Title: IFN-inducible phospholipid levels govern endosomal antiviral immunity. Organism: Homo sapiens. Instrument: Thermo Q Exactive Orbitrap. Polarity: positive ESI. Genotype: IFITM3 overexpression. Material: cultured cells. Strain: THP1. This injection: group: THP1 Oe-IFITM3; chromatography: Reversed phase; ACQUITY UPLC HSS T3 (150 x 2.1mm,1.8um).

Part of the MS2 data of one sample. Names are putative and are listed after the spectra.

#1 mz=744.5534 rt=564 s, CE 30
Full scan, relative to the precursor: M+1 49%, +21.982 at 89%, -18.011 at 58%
strong (>30%): 184.0733 [C5H15NO4P+]
medium (5-30%): 86.0970 [C5H12N+] 185.0767
weak (<5%): 95.0860 124.9999
#2 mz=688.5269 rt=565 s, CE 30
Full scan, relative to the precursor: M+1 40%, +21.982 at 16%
strong (>30%): 184.0733 [C5H15NO4P+]
medium (5-30%): 86.0970 [C5H12N+]
weak (<5%): 185.0768 124.9999 92.0768
#3 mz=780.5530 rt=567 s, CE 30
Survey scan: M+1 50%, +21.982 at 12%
strong (>30%): 184.0732 [C5H15NO4P+]
medium (5-30%): 86.0970 [C5H12N+]
weak (<5%): 185.0770 124.9999 146.9816
#4 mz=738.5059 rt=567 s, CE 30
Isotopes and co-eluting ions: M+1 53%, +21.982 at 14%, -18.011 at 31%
strong (>30%): 184.0733 [C5H15NO4P+] 313.2741 [C19H37O3+]
medium (5-30%): 597.4879 95.0861 [C7H11+] 57.0708 [C4H9+] 81.0705 [C6H9+] 85.1019 [C6H13+] 598.4932 146.9816 71.0863 [C5H11+] 83.0861 [C6H11+] 86.0970 [C5H12N+] 67.0551 [C5H7+] 79.0551 [C6H7+]
#5 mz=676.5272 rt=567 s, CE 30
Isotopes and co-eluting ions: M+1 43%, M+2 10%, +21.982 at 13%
strong (>30%): 184.0733 [C5H15NO4P+]
medium (5-30%): 86.0969 [C5H12N+] 185.0772
weak (<5%): 89.0605 125.0000
#6 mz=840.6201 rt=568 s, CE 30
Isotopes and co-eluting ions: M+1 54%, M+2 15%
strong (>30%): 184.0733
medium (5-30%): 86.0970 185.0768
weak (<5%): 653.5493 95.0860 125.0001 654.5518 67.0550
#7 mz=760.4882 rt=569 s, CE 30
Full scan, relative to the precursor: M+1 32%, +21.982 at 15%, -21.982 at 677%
strong (>30%): 184.0733
medium (5-30%): 185.0769 86.0970 [C5H12N+]
weak (<5%): 577.5178 164.0083 124.9999 120.9664 186.0777
#8 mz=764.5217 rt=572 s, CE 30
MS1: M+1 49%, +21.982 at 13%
strong (>30%): 184.0733 [C5H15NO4P+]
medium (5-30%): 339.2891 623.5034 95.0861 [C7H11+] 81.0706 [C6H9+] 67.0551 [C5H7+] 91.0548 [C7H7+] 86.0970 [C5H12N+] 93.0704 [C7H9+] 69.0707 [C5H9+] 83.0862 [C6H11+] 624.5050 79.0549 [C6H7+] 121.1012 [C9H13+]
#9 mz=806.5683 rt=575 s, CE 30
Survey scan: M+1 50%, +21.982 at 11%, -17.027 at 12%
strong (>30%): 184.0732 [C5H15NO4P+]
medium (5-30%): 86.0970 [C5H12N+]
weak (<5%): 124.9999 185.0770 146.9816
#10 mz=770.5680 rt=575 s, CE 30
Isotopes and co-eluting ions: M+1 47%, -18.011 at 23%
strong (>30%): 184.0733 [C5H15NO4P+]
medium (5-30%): 86.0970 [C5H12N+] 185.0769 162.9559
weak (<5%): 124.9998 146.9821
#11 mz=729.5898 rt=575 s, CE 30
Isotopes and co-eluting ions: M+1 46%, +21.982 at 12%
strong (>30%): 184.0733 [C5H15NO4P+]
medium (5-30%): 86.0970 [C5H12N+]
weak (<5%): 124.9999
#12 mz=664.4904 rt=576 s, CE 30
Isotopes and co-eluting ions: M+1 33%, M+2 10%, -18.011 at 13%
strong (>30%): 523.4723 [C33H63O4+] 184.0732 [C5H15NO4P+] 524.4776 57.0708 [C4H9+] 95.0860 [C7H11+] 71.0863 [C5H11+] 81.0704 [C6H9+] 596.7280 198.0582 543.1163 309.2789 [C20H37O2+] 259.0002
medium (5-30%): 268.9984 219.7735

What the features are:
1 (744.5534): Ion formula C41H79NO8P+; adduct and structure open. Class: Glycerophospholipids.
2 (688.5269): [M+H]+ of PC O-30:2, C38H74NO7P (rule-based lipid annotation). Sum composition; the individual chains are not resolved.
3 (780.5530): Ion C44H79NO8P+, likely [M+H]+ of C44H78NO8P; structure open. Class: Glycerophospholipids. (p = 1.00)
4 (738.5059): Ion formula C41H73NO8P+; adduct and structure open. Class: Glycerophospholipids.
5 (676.5272): [M+H]+ of PC O-29:1, C37H74NO7P (rule-based lipid annotation). Only the total of carbons and double bonds is known.
6 (840.6201): No confident match or formula.
7 (760.4882): Ion formula C41H72NNaO8P+; adduct and structure open. Class: Glycerophospholipids.
8 (764.5217): Ion formula C43H75NO8P+; adduct and structure open. Class: Glycerophospholipids.
9 (806.5683): [M+H]+ of PC 38:6, C46H80NO8P.
10 (770.5680): Ion C43H81NO8P+, likely [M+H]+ of C43H80NO8P; structure open. Class: Glycerophospholipids. (p = 0.98)
11 (729.5898): [M+H]+ of SM 36:2;O2, C41H81N2O6P. (p = 0.97)
12 (664.4904): Ion formula C35H71NO8P+; adduct and structure open. Class: Glycerophospholipids.
